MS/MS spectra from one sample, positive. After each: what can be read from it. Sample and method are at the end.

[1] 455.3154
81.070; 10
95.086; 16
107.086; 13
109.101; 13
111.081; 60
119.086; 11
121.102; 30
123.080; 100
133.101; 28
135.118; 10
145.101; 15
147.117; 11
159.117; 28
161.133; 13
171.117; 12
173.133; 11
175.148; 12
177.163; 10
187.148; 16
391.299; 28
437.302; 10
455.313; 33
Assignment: Composition C29H43O4+; not identified further. It comes off at 354 s.
Peak formulas, by exact mass: 455.313 = C29H43O4+ (precursor); 391.299 = C28H39O+ (loss of CH2O2 + H2O); 187.148 = C14H19+; 177.163 = C13H21+; 175.148 = C13H19+; 173.133 = C13H17+; 171.117 = C13H15+; 161.133 = C12H17+; 159.117 = C12H15+; 147.117 = C11H15+; 145.101 = C11H13+; 135.118 = C10H15+; 133.101 = C10H13+; 123.080 = C8H11O+; 121.102 = C9H13+; 119.086 = C9H11+; 111.081 = C7H11O+; 109.101 = C8H13+; 107.086 = C8H11+; 95.086 = C7H11+; 81.070 = C6H9+

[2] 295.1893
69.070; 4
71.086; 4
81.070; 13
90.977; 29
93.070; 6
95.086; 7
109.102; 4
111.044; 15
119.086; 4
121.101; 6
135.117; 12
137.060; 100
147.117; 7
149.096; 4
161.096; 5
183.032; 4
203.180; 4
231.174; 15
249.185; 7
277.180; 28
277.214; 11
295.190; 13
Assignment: Composition C17H27O4+; not identified further. It comes off at 348 s.
Peak formulas, by exact mass: 295.190 = C17H27O4+ (precursor); 277.180 = C17H25O3+ (loss of H2O); 249.185 = C16H25O2+ (loss of CH2O2); 231.174 = C16H23O+ (loss of CH2O2 + H2O); 203.180 = C15H23+ (loss of C2H4O4); 161.096 = C11H13O+; 147.117 = C11H15+; 137.060 = C8H9O2+; 135.117 = C10H15+; 121.101 = C9H13+; 111.044 = C6H7O2+; 95.086 = C7H11+; 93.070 = C7H9+; 81.070 = C6H9+; 71.086 = C5H11+; 69.070 = C5H9+

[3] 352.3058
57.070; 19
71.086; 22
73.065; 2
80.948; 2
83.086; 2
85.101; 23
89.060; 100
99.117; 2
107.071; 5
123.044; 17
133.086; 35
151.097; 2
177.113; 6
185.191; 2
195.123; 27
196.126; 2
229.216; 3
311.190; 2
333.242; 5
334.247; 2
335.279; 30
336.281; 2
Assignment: Likely formula C18H38O5 ([M+NH4]+, ion C18H42NO5+). Class: Organooxygen compounds. It comes off at 378 s.
Peak formulas, by exact mass: 335.279 = C18H39O5+ (loss of NH3); 195.123 = C8H19O5+; 107.071 = C4H11O3+; 85.101 = C6H13+; 71.086 = C5H11+; 57.070 = C4H9+
Structure candidates for C18H38O5 [M+NH4]+, most likely first: 2-[2-[2-(2-decoxyethoxy)ethoxy]ethoxy]ethanol, CCCCCCCCCCOCCOCCOCCOCCO (0.37); 2-[2-[2-[2-(8-methylnonoxy)ethoxy]ethoxy]ethoxy]ethanol, CC(C)CCCCCCCOCCOCCOCCOCCO (0.05); something else (0.58)

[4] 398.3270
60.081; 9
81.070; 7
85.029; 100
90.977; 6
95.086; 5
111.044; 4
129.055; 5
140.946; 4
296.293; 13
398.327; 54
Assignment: Composition C23H44NO4+; not identified further. Class: Fatty Acyls. It comes off at 373 s.
Peak formulas, by exact mass: 398.327 = C23H44NO4+ (precursor); 129.055 = C6H9O3+; 111.044 = C6H7O2+; 95.086 = C7H11+; 85.029 = C4H5O2+; 81.070 = C6H9+; 60.081 = C3H10N+

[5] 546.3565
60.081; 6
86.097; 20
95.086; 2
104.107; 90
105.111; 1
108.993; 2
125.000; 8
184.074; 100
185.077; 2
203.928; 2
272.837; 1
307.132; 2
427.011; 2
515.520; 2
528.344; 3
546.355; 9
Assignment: Level 3: LPC 20:3 | C28H52NO7P | [M+H]+. It comes off at 376 s.
Peak formulas, by exact mass: 546.355 = C28H53NO7P+ (precursor); 184.074 = C5H15NO4P+; 125.000 = C2H6O4P+; 104.107 = C5H14NO+; 86.097 = C5H12N+; 60.081 = C3H10N+

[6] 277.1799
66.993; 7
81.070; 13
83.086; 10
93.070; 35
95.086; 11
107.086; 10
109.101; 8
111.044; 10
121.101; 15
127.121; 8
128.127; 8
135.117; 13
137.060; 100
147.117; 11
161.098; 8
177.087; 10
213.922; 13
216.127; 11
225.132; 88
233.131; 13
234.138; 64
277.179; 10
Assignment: Composition C17H25O3+; not identified further. It comes off at 350 s.
Peak formulas, by exact mass: 277.179 = C17H25O3+ (precursor); 147.117 = C11H15+; 137.060 = C8H9O2+; 135.117 = C10H15+; 121.101 = C9H13+; 111.044 = C6H7O2+; 109.101 = C8H13+; 107.086 = C8H11+; 95.086 = C7H11+; 93.070 = C7H9+; 83.086 = C6H11+; 81.070 = C6H9+
Structure candidates for C17H24O3 [M+H]+, most likely first: shogaol, CCCCCC=CC(=O)CCc1ccc(O)c(OC)c1 (0.14); something else (0.86)

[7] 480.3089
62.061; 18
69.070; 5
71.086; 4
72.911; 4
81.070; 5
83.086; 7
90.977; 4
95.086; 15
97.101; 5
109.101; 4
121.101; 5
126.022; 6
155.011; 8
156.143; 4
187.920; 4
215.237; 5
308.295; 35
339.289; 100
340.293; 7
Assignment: Lipid: LPE 18:1 (C23H46NO7P, [M+H]+). It comes off at 379 s.
Peak formulas, by exact mass: 339.289 = C21H39O3+; 308.295 = C20H38NO+; 215.237 = C14H31O+; 155.011 = C3H8O5P+; 121.101 = C9H13+; 97.101 = C7H13+; 95.086 = C7H11+; 83.086 = C6H11+; 81.070 = C6H9+; 69.070 = C5H9+; 62.061 = C2H8NO+

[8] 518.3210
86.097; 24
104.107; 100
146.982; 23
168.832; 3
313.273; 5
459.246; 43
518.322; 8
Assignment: Lipid LPC 16:0 (C24H50NO7P, [M+Na]+), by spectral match. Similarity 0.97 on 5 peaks. It comes off at 381 s.
Peak formulas, by exact mass: 518.322 = C24H50NNaO7P+ (precursor); 459.246 = C21H41NaO7P+ (loss of C3H9N); 313.273 = C19H37O3+; 146.982 = C2H5NaO4P+; 104.107 = C5H14NO+; 86.097 = C5H12N+

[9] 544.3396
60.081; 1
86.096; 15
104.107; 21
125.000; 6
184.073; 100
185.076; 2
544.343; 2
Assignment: lysophosphatidylcholine; LPC 20:4; C28H50NO7P; [M+H]+. Double-bond position and branching are not determined. It comes off at 358 s.
Peak formulas, by exact mass: 544.343 = C28H51NO7P+ (precursor); 184.073 = C5H15NO4P+; 125.000 = C2H6O4P+; 104.107 = C5H14NO+; 86.096 = C5H12N+

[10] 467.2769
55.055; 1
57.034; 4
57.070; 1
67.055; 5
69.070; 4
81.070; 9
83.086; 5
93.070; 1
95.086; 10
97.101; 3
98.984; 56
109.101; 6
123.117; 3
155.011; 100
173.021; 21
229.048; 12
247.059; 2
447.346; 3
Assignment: Composition C22H44O8P+; not identified further. Class: Glycerophospholipids. It comes off at 368 s.
Peak formulas, by exact mass: 229.048 = C6H14O7P+; 173.021 = C3H10O6P+; 155.011 = C3H8O5P+; 109.101 = C8H13+; 98.984 = H4O4P+; 95.086 = C7H11+; 83.086 = C6H11+; 81.070 = C6H9+; 69.070 = C5H9+; 67.055 = C5H7+

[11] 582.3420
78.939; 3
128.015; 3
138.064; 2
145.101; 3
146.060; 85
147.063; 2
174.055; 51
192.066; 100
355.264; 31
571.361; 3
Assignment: Likely formula C34H47NO7 ([M+H]+, ion C34H48NO7+). Class: Steroids and steroid derivatives. It comes off at 356 s.
Peak formulas, by exact mass: 355.264 = C24H35O2+; 192.066 = C10H10NO3+; 174.055 = C10H8NO2+; 146.060 = C9H8NO+
Structure candidates for C34H47NO7 [M+H]+, most likely first: CC(CCC(=O)O)C1CCC2C3C(O)CC4CC(OC(=O)CC5C(=O)Nc6ccccc65)CCC4(C)C3CC(O)C12C (in silico) (0.17); something else (0.83)

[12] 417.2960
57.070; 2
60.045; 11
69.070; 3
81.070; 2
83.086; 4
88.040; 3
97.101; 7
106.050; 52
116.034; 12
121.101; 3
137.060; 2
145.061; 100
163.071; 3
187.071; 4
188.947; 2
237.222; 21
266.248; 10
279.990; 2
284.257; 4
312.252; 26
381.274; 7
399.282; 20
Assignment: Likely formula C21H40N2O6 ([M+H]+, ion C21H41N2O6+). Class: Carboxylic acids and derivatives. It comes off at 362 s.
Peak formulas, by exact mass: 381.274 = C21H37N2O4+ (loss of 2 H2O); 266.248 = C17H32NO+; 237.222 = C16H29O+; 145.061 = C5H9N2O3+; 116.034 = C4H6NO3+; 106.050 = C3H8NO3+; 97.101 = C7H13+; 83.086 = C6H11+; 60.045 = C2H6NO+
Structure candidates for C21H40N2O6 [M+H]+, most likely first: CCCCCCCCCCCCCC(O)CC(=O)NCC(=O)NC(CO)C(=O)O (in silico) (0.15); CC(C)CCCCCCCCCCC(O)CC(=O)NCC(=O)NC(CO)C(=O)O (in silico) (0.06); something else (0.79)
